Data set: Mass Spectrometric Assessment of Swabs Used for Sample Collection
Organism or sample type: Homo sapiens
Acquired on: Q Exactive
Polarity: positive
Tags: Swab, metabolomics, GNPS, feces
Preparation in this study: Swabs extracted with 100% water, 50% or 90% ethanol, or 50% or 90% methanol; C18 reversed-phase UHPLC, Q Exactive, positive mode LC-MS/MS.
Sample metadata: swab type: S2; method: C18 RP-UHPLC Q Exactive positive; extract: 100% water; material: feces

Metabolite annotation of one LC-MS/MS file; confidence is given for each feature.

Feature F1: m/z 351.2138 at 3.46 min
167.068 | 2 = C7H12NaO3+; 207.136 | 2 = C11H20NaO2+; 235.095 | 1 = C11H16NaO4+; 293.172 | 2 = C15H26NaO4+ (loss of C3H6O); 333.167 | 1; 333.203 | 11 = C18H30NaO4+ (loss of H2O); 334.206 | 1; 351.215 | 100 = C18H32NaO5+ (precursor)
Call: C18H32NaO5+; most likely C18H32O5 as [M+Na]+. No structure assigned. Confidence 0.97.

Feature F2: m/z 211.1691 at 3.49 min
71.049 | 38 = C4H7O+; 81.070 | 27 = C6H9+; 95.085 | 27 = C7H11+; 99.044 | 49 = C5H7O2+; 105.034 | 64; 105.070 | 47 = C8H9+; 107.086 | 100 = C8H11+; 109.065 | 26 = C7H9O+; 133.101 | 37 = C10H13+ (loss of C3H10O2); 135.117 | 28 = C10H15+ (loss of C3H8O2); 149.060 | 28; 153.091 | 57 = C9H13O2+ (loss of C4H10); 175.148 | 37 = C13H19+ (loss of 2 H2O); 193.159 | 24 = C13H21O+ (loss of H2O)
Call: Ion formula C13H23O2+; adduct and structure open. Confidence 1.00.

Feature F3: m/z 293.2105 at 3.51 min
71.049 | 77 = C4H7O+; 81.070 | 67 = C6H9+; 105.070 | 66 = C8H9+; 107.085 | 65 = C8H11+; 109.065 | 59 = C7H9O+; 119.085 | 59 = C9H11+; 123.080 | 84 = C8H11O+; 125.096 | 100 = C8H13O+; 127.112 | 79 = C8H15O+; 149.096 | 67 = C10H13O+; 163.112 | 60 = C11H15O+; 168.102 | 96; 275.201 | 82 = C18H27O2+ (loss of H2O); 293.210 | 54 = C18H29O3+ (precursor)
Call: C18H29O3+; most likely C18H28O3 as [M+H]+. No structure assigned. Confidence 0.91.

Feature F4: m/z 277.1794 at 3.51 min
67.055 | 11 = C5H7+; 81.070 | 12 = C6H9+; 93.070 | 15 = C7H9+; 95.086 | 11 = C7H11+; 97.065 | 14 = C6H9O+; 107.086 | 13 = C8H11+; 109.101 | 60 = C8H13+; 125.060 | 100 = C7H9O2+; 133.101 | 21 = C10H13+; 137.096 | 24 = C9H13O+; 139.075 | 11 = C8H11O2+; 147.117 | 20 = C11H15+; 259.169 | 15 = C17H23O2+ (loss of H2O); 277.180 | 38 = C17H25O3+ (precursor)
Call: Ion formula C17H25O3+; adduct and structure open. Confidence 1.00.

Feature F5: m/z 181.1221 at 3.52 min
56.965 | 25; 67.055 | 29 = C5H7+; 79.054 | 23 = C6H7+; 81.070 | 23 = C6H9+; 83.049 | 50 = C5H7O+ (loss of C6H10O); 93.070 | 48 = C7H9+ (loss of C4H8O2); 95.049 | 26 = C6H7O+ (loss of C5H10O); 107.086 | 30 = C8H11+ (loss of C3H6O2); 111.080 | 68 = C7H11O+ (loss of C4H6O); 121.101 | 62 = C9H13+ (loss of C2H4O2); 135.117 | 34 = C10H15+ (loss of CH2O2); 163.075 | 30; 163.112 | 55 = C11H15O+ (loss of H2O); 181.122 | 100 = C11H17O2+ (precursor)
Call: Ion formula C11H17O2+; adduct and structure open. Confidence 1.00.

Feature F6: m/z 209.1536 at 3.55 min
55.018 | 50 = C3H3O+; 71.049 | 50 = C4H7O+; 93.070 | 40 = C7H9+; 95.086 | 40 = C7H11+; 107.086 | 57 = C8H11+; 121.065 | 62 = C8H9O+ (loss of C5H12O); 123.080 | 65 = C8H11O+ (loss of C5H10O); 125.060 | 39 = C7H9O2+ (loss of C6H12); 133.101 | 60 = C10H13+ (loss of C3H8O2); 149.060 | 75; 151.112 | 100 = C10H15O+ (loss of C3H6O); 177.055 | 73; 191.143 | 54 = C13H19O+ (loss of H2O); 209.154 | 98 = C13H21O2+ (precursor)
Call: Ion formula C13H21O2+; adduct and structure open. Confidence 1.00.

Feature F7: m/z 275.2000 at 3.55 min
99.044 | 29 = C5H7O2+; 107.086 | 36 = C8H11+; 119.086 | 25 = C9H11+; 121.101 | 22 = C9H13+; 123.080 | 40 = C8H11O+; 133.101 | 27 = C10H13+; 135.081 | 40 = C9H11O+; 147.117 | 42 = C11H15+; 149.096 | 28 = C10H13O+; 159.117 | 23 = C12H15+; 171.117 | 25 = C13H15+; 189.127 | 42 = C13H17O+ (loss of C5H10O); 257.190 | 33 = C18H25O+ (loss of H2O); 275.201 | 100 = C18H27O2+ (precursor)
Call: Ion formula C18H27O2+; adduct and structure open. Confidence 1.00. May be an in-source fragment of F3.

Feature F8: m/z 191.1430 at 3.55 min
105.070 | 40 = C8H9+ (loss of C5H10O); 107.086 | 30 = C8H11+ (loss of C5H8O); 119.085 | 24 = C9H11+ (loss of C4H8O); 121.101 | 22 = C9H13+ (loss of C4H6O); 131.085 | 49 = C10H11+ (loss of C3H8O); 133.101 | 100 = C10H13+ (loss of C3H6O); 135.080 | 27 = C9H11O+ (loss of C4H8); 145.101 | 41 = C11H13+ (loss of C2H6O); 147.117 | 21 = C11H15+ (loss of C2H4O); 149.096 | 18 = C10H13O+ (loss of C3H6); 149.133 | 25 = C11H17+ (loss of C2H2O); 163.075 | 18; 173.133 | 53 = C13H17+ (loss of H2O); 191.143 | 79 = C13H19O+ (precursor)
Call: Ion formula C13H19O+; adduct and structure open. Confidence 1.00. Co-elutes with F6, which gives this ion as a fragment: possibly formed in the source.

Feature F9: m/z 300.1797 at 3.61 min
67.054 | 16 = C5H7+; 81.070 | 15 = C6H9+; 105.033 | 13 = C7H5O+; 109.102 | 15 = C8H13+; 119.086 | 17 = C9H11+; 128.070 | 9 = C6H10NO2+; 137.096 | 30 = C9H13O+; 148.076 | 48 = C9H10NO+; 149.060 | 8 = C9H9O2+; 255.113 | 35; 264.158 | 31 = C15H22NO3+ (loss of 2 H2O); 282.170 | 18 = C15H24NO4+ (loss of H2O); 283.109 | 8; 300.181 | 100 = C15H26NO5+ (precursor)
Call: Ion formula C15H26NO5+; adduct and structure open. Confidence 0.99.

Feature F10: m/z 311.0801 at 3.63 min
92.049 | 15 = C6H6N+; 108.044 | 36 = C6H6NO+; 154.061 | 4 = C6H8N3O2+; 155.069 | 5; 156.011 | 67 = C6H6NO2S+; 156.077 | 90 = C6H10N3O2+; 218.023 | 11 = C6H8N3O4S+ (loss of C6H7N); 236.034 | 6; 245.103 | 18 = C12H13N4O2+ (loss of H2O2S); 293.222 | 4; 311.080 | 100 = C12H15N4O4S+ (precursor)
Call: Neutral formula C12H14N4O4S ([M+H]+); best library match Sulfadimethoxine, SMILES c1cc(S(=O)(=O)Nc2cc(OC)nc(OC)n2)ccc1N. The spectrum does not separate it from Sulfadoxine (COc1ncnc(NS(=O)(=O)c2ccc(N)cc2)c1OC).

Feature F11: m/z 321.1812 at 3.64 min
55.055 | 7 = C4H7+; 83.086 | 21 = C6H11+; 108.081 | 62 = C7H10N+; 126.091 | 44 = C7H12NO+; 136.076 | 19 = C8H10NO+; 150.091 | 81 = C9H12NO+; 168.102 | 100 = C9H14NO2+; 178.086 | 54 = C10H12NO2+; 196.097 | 23 = C10H14NO3+; 233.165 | 8 = C14H21N2O+ (loss of C3H4O3); 261.160 | 5 = C15H21N2O2+ (loss of C2H4O2); 275.175 | 34 = C16H23N2O2+ (loss of CH2O2); 293.186 | 6 = C16H25N2O3+ (loss of CO); 303.170 | 22 = C17H23N2O3+ (loss of H2O)
Call: C17H25N2O4+; most likely C17H24N2O4 as [M+H]+. No structure assigned. Confidence 0.92.

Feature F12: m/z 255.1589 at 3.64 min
67.055 | 5 = C5H7+; 69.034 | 10 = C4H5O+; 71.050 | 10 = C4H7O+; 81.070 | 7 = C6H9+; 85.028 | 5 = C4H5O2+; 95.086 | 11 = C7H11+; 105.034 | 4 = C7H5O+; 105.070 | 5 = C8H9+; 123.080 | 12 = C8H11O+; 141.091 | 35 = C8H13O2+; 151.076 | 11 = C9H11O2+; 169.086 | 100 = C9H13O3+ (loss of C5H10O); 209.154 | 14 = C13H21O2+ (loss of CH2O2); 220.133 | 9
Call: Ion formula C14H23O4+; adduct and structure open. Confidence 1.00.

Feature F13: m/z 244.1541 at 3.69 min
58.042 | 10; 71.049 | 6 = C4H7O+; 73.029 | 43 = C3H5O2+; 80.055 | 11; 89.060 | 19 = C4H9O2+; 90.055 | 13 = C3H8NO2+; 93.070 | 12 = C7H9+; 95.086 | 48 = C7H11+; 109.101 | 21 = C8H13+; 119.086 | 21 = C9H11+; 137.096 | 28 = C9H13O+; 155.107 | 100 = C9H15O2+ (loss of C3H7NO2); 157.102 | 10; 187.076 | 17
Call: Ion formula C12H22NO4+; adduct and structure open. Confidence 1.00.

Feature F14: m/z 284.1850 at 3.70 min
70.065 | 9 = C4H8N+; 109.101 | 9 = C8H13+; 112.076 | 19 = C6H10NO+; 113.060 | 6 = C6H9O2+; 154.123 | 9 = C9H16NO+; 172.133 | 5 = C9H18NO2+; 180.139 | 7 = C11H18NO+; 198.149 | 12 = C11H20NO2+ (loss of C4H6O2); 208.133 | 10 = C12H18NO2+ (loss of C3H8O2); 224.165 | 6 = C13H22NO2+ (loss of C2H4O2); 226.144 | 6 = C12H20NO3+ (loss of C3H6O); 248.164 | 5 = C15H22NO2+ (loss of 2 H2O); 266.175 | 14 = C15H24NO3+ (loss of H2O); 284.186 | 100 = C15H26NO4+ (precursor)
Call: Ion formula C15H26NO4+; adduct and structure open. Confidence 1.00.

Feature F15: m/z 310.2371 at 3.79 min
81.070 | 7 = C6H9+; 85.028 | 6 = C4H5O2+; 93.070 | 6 = C7H9+; 95.086 | 7 = C7H11+; 97.065 | 5 = C6H9O+; 107.086 | 7 = C8H11+; 109.065 | 7 = C7H9O+; 109.101 | 6 = C8H13+; 123.080 | 6 = C8H11O+; 125.096 | 9 = C8H13O+; 138.128 | 8 = C9H16N+; 225.112 | 7; 292.227 | 49 = C18H30NO2+ (loss of H2O); 310.237 | 100 = C18H32NO3+ (precursor)
Call: Ion formula C18H32NO3+; adduct and structure open. Confidence 0.98.

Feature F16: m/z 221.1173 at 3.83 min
59.050 | 83 = C3H7O+; 73.029 | 20 = C3H5O2+; 89.060 | 17; 91.054 | 13 = C7H7+; 93.070 | 15 = C7H9+; 105.070 | 19 = C8H9+; 107.085 | 14 = C8H11+; 119.086 | 17 = C9H11+; 133.065 | 63 = C9H9O+ (loss of C4H8O2); 135.080 | 27 = C9H11O+ (loss of C4H6O2); 145.065 | 100 = C10H9O+ (loss of C3H8O2); 161.132 | 13; 177.091 | 14 = C11H13O2+ (loss of C2H4O); 221.117 | 73 = C13H17O3+ (precursor)
Call: Ion formula C13H17O3+; adduct and structure open. Confidence 0.99.

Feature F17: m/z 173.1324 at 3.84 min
81.070 | 3 = C6H9+ (loss of C7H8); 91.054 | 3 = C7H7+ (loss of C6H10); 105.070 | 5 = C8H9+ (loss of C5H8); 117.070 | 4 = C9H9+ (loss of C4H8); 119.086 | 7 = C9H11+ (loss of C4H6); 129.070 | 3 = C10H9+ (loss of C3H8); 131.086 | 61 = C10H11+ (loss of C3H6); 132.089 | 3; 143.086 | 5 = C11H11+ (loss of C2H6); 144.093 | 4; 145.101 | 27 = C11H13+ (loss of C2H4); 158.109 | 18 = C12H14+•; 171.117 | 3; 173.133 | 100 = C13H17+ (precursor)
Call: Ion formula C13H17+; adduct and structure open. Confidence 1.00.

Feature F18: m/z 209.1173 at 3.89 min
69.034 | 47 = C4H5O+; 81.070 | 45 = C6H9+; 93.070 | 67 = C7H9+; 95.086 | 79 = C7H11+; 107.085 | 59 = C8H11+; 121.101 | 57 = C9H13+ (loss of C3H4O3); 123.080 | 72 = C8H11O+ (loss of C4H6O2); 125.060 | 84 = C7H9O2+ (loss of C5H8O); 133.101 | 47 = C10H13+ (loss of C2H4O3); 135.117 | 57 = C10H15+ (loss of C2H2O3); 145.101 | 42 = C11H13+ (loss of CH2O2 + H2O); 151.112 | 100 = C10H15O+ (loss of C2H2O2); 163.112 | 62 = C11H15O+ (loss of CH2O2); 209.116 | 49 = C12H17O3+ (precursor)
Call: Ion formula C12H17O3+; adduct and structure open. Confidence 1.00.

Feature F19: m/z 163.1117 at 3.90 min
79.054 | 14 = C6H7+ (loss of C5H8O); 91.054 | 11 = C7H7+ (loss of C4H8O); 93.070 | 24 = C7H9+ (loss of C4H6O); 105.034 | 100 = C7H5O+ (loss of C4H10); 105.070 | 10 = C8H9+ (loss of C3H6O); 107.049 | 11 = C7H7O+ (loss of C4H8); 107.086 | 25 = C8H11+ (loss of C3H4O); 117.070 | 52 = C9H9+ (loss of C2H6O); 119.049 | 28 = C8H7O+ (loss of C3H8); 119.086 | 10 = C9H11+ (loss of C2H4O); 135.117 | 15 = C10H15+ (loss of CO); 145.065 | 87; 145.101 | 29 = C11H13+ (loss of H2O); 163.112 | 60 = C11H15O+ (precursor)
Call: Ion formula C11H15O+; adduct and structure open. Confidence 1.00. Co-elutes with F18, which gives this ion as a fragment: possibly formed in the source.

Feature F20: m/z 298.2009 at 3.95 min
81.070 | 6 = C6H9+; 99.080 | 12 = C6H11O+; 109.065 | 29 = C7H9O+; 109.101 | 9 = C8H13+; 111.081 | 6 = C7H11O+; 123.081 | 6 = C8H11O+; 126.092 | 8 = C7H12NO+; 127.075 | 8 = C7H11O2+; 154.123 | 23 = C9H16NO+; 172.133 | 26 = C9H18NO2+; 222.149 | 11 = C13H20NO2+ (loss of C3H8O2); 240.160 | 6 = C13H22NO3+ (loss of C3H6O); 280.191 | 13 = C16H26NO3+ (loss of H2O); 298.201 | 100 = C16H28NO4+ (precursor)
Call: Ion formula C16H28NO4+; adduct and structure open. Confidence 1.00.

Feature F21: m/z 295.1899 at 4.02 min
69.034 | 8 = C4H5O+; 71.049 | 11 = C4H7O+; 95.085 | 13 = C7H11+; 121.101 | 14 = C9H13+; 123.080 | 7 = C8H11O+; 125.060 | 29 = C7H9O2+; 127.112 | 24 = C8H15O+; 135.117 | 8 = C10H15+; 155.107 | 10 = C9H15O2+; 163.112 | 16 = C11H15O+; 181.122 | 12 = C11H17O2+; 191.107 | 18 = C12H15O2+; 209.117 | 100 = C12H17O3+ (loss of C5H10O); 295.189 | 11 = C17H27O4+ (precursor)
Call: Ion formula C17H27O4+; adduct and structure open. Confidence 1.00.

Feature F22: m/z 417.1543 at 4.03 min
83.049 | 4 = C5H7O+; 89.060 | 5 = C4H9O2+; 99.044 | 6 = C5H7O2+; 131.049 | 11 = C9H7O+; 145.065 | 6 = C10H9O+; 149.060 | 5 = C9H9O2+; 163.076 | 14 = C10H11O2+; 167.070 | 100 = C9H11O3+; 173.060 | 23 = C11H9O2+; 181.049 | 87 = C9H9O4+; 191.070 | 60 = C11H11O3+; 205.086 | 11 = C12H13O3+; 233.081 | 13 = C13H13O4+; 387.146 | 5 = C21H23O7+ (loss of CH2O)
Call: Ion formula C22H25O8+; adduct and structure open. Confidence 1.00.

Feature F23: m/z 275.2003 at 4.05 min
93.070 | 15 = C7H9+; 95.085 | 18 = C7H11+; 105.070 | 22 = C8H9+; 107.086 | 17 = C8H11+; 119.085 | 35 = C9H11+; 133.101 | 16 = C10H13+; 135.080 | 13 = C9H11O+; 145.101 | 19 = C11H13+; 147.117 | 25 = C11H15+; 159.117 | 22 = C12H15+; 171.117 | 19 = C13H15+; 189.128 | 65 = C13H17O+ (loss of C5H10O); 257.190 | 20 = C18H25O+ (loss of H2O); 275.201 | 100 = C18H27O2+ (precursor)
Call: Ion formula C18H27O2+; adduct and structure open. Confidence 1.00.

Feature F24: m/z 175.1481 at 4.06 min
55.055 | 2 = C4H7+; 69.070 | 6 = C5H9+; 81.070 | 11 = C6H9+ (loss of C7H10); 91.054 | 4 = C7H7+ (loss of C6H12); 93.070 | 4 = C7H9+ (loss of C6H10); 95.085 | 8 = C7H11+ (loss of C6H8); 105.070 | 15 = C8H9+ (loss of C5H10); 107.086 | 5 = C8H11+ (loss of C5H8); 119.086 | 44 = C9H11+ (loss of C4H8); 133.101 | 56 = C10H13+ (loss of C3H6); 147.117 | 12 = C11H15+ (loss of C2H4); 175.148 | 100 = C13H19+ (precursor)
Call: Ion formula C13H19+; adduct and structure open. May be an in-source fragment. Confidence 1.00.

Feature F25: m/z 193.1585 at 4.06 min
81.070 | 11 = C6H9+; 93.070 | 16 = C7H9+; 95.085 | 12 = C7H11+ (loss of C6H10O); 105.070 | 10 = C8H9+ (loss of C5H12O); 107.086 | 30 = C8H11+ (loss of C5H10O); 119.086 | 24 = C9H11+ (loss of C4H10O); 121.101 | 8 = C9H13+ (loss of C4H8O); 123.080 | 18 = C8H11O+ (loss of C5H10); 133.101 | 41 = C10H13+ (loss of C3H8O); 135.117 | 100 = C10H15+ (loss of C3H6O); 137.096 | 26 = C9H13O+ (loss of C4H8); 147.117 | 7 = C11H15+ (loss of C2H6O); 175.148 | 71 = C13H19+ (loss of H2O); 193.159 | 94 = C13H21O+ (precursor)
Call: C13H21O+; most likely C13H20O as [M+H]+. No structure assigned. Confidence 0.79.
Structure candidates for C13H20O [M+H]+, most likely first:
Ionone, CC(=O)C=CC1C(C)=CCCC1(C)C: 0.10
1-(3-methyl-6-prop-1-en-2-ylcyclohex-2-en-1-yl)propan-2-one, C=C(C)C1CCC(C)=CC1CC(C)=O: 0.05
pseudoionone, CC(=O)C=CC=C(C)CCC=C(C)C: 0.04
something else: 0.81

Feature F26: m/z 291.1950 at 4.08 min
81.070 | 19 = C6H9+; 83.050 | 18 = C5H7O+; 93.070 | 21 = C7H9+; 95.049 | 17 = C6H7O+; 95.085 | 20 = C7H11+; 107.086 | 20 = C8H11+; 109.065 | 17 = C7H9O+; 119.086 | 17 = C9H11+; 145.101 | 17 = C11H13+; 149.096 | 24 = C10H13O+; 163.112 | 33 = C11H15O+; 251.162 | 20; 273.184 | 41 = C18H25O2+ (loss of H2O); 291.196 | 100 = C18H27O3+ (precursor)
Call: Ion formula C18H27O3+; adduct and structure open. Confidence 1.00.

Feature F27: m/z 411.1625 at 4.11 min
79.054 | 11 = C6H7+; 81.070 | 11 = C6H9+; 91.054 | 9 = C7H7+; 93.070 | 8 = C7H9+; 95.049 | 20 = C6H7O+; 95.085 | 8 = C7H11+; 105.070 | 9 = C8H9+; 107.085 | 21 = C8H11+; 131.085 | 49 = C10H11+; 149.096 | 43 = C10H13O+; 231.098 | 12 = C12H16NaO3+; 291.120 | 42 = C14H20NaO5+; 351.142 | 76 = C16H24NaO7+ (loss of C2H4O2); 411.161 | 100 = C18H28NaO9+ (precursor)
Call: C18H28NaO9+; most likely C18H28O9 as [M+Na]+. No structure assigned. Confidence 0.94.

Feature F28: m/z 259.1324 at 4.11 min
91.054 | 11 = C7H7+; 95.086 | 5 = C7H11+; 105.070 | 7 = C8H9+; 115.054 | 5 = C9H7+; 117.070 | 47 = C9H9+; 129.070 | 6 = C10H9+; 131.049 | 28 = C9H7O+; 131.085 | 12 = C10H11+; 135.044 | 24 = C8H7O2+; 144.057 | 5 = C10H8O+•; 145.065 | 6 = C10H9O+; 201.164 | 6; 241.122 | 11 = C16H17O2+ (loss of H2O); 259.133 | 100 = C16H19O3+ (precursor)
Call: Ion formula C16H19O3+; adduct and structure open. Confidence 1.00.

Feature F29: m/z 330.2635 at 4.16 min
67.055 | 5 = C5H7+; 71.049 | 5 = C4H7O+; 109.101 | 9 = C8H13+; 142.159 | 5 = C9H20N+; 144.138 | 100 = C8H18NO+; 166.123 | 4 = C10H16NO+; 184.133 | 15 = C10H18NO2+; 202.144 | 9 = C10H20NO3+; 295.227 | 10 = C18H31O3+ (loss of H2O + NH3); 312.253 | 5 = C18H34NO3+ (loss of H2O); 330.264 | 5 = C18H36NO4+ (precursor)
Call: Tentative composition C18H36NO4+. Confidence 0.88.

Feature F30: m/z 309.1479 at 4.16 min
105.070 | 33 = C8H9+; 107.049 | 77 = C7H7O+; 133.065 | 77 = C9H9O+; 137.060 | 100 = C8H9O2+; 147.080 | 32 = C10H11O+; 161.060 | 45 = C10H9O2+; 162.068 | 94 = C10H10O2+•; 185.096 | 29 = C13H13O+; 229.086 | 26 = C14H13O3+ (loss of C6H8); 235.075 | 65 = C16H11O2+ (loss of C4H10O); 255.102 | 31 = C16H15O3+ (loss of C4H6); 267.101 | 36 = C17H15O3+ (loss of C3H6); 291.194 | 55; 309.146 | 69 = C20H21O3+ (precursor)
Call: Ion formula C20H21O3+; adduct and structure open. Confidence 0.98.
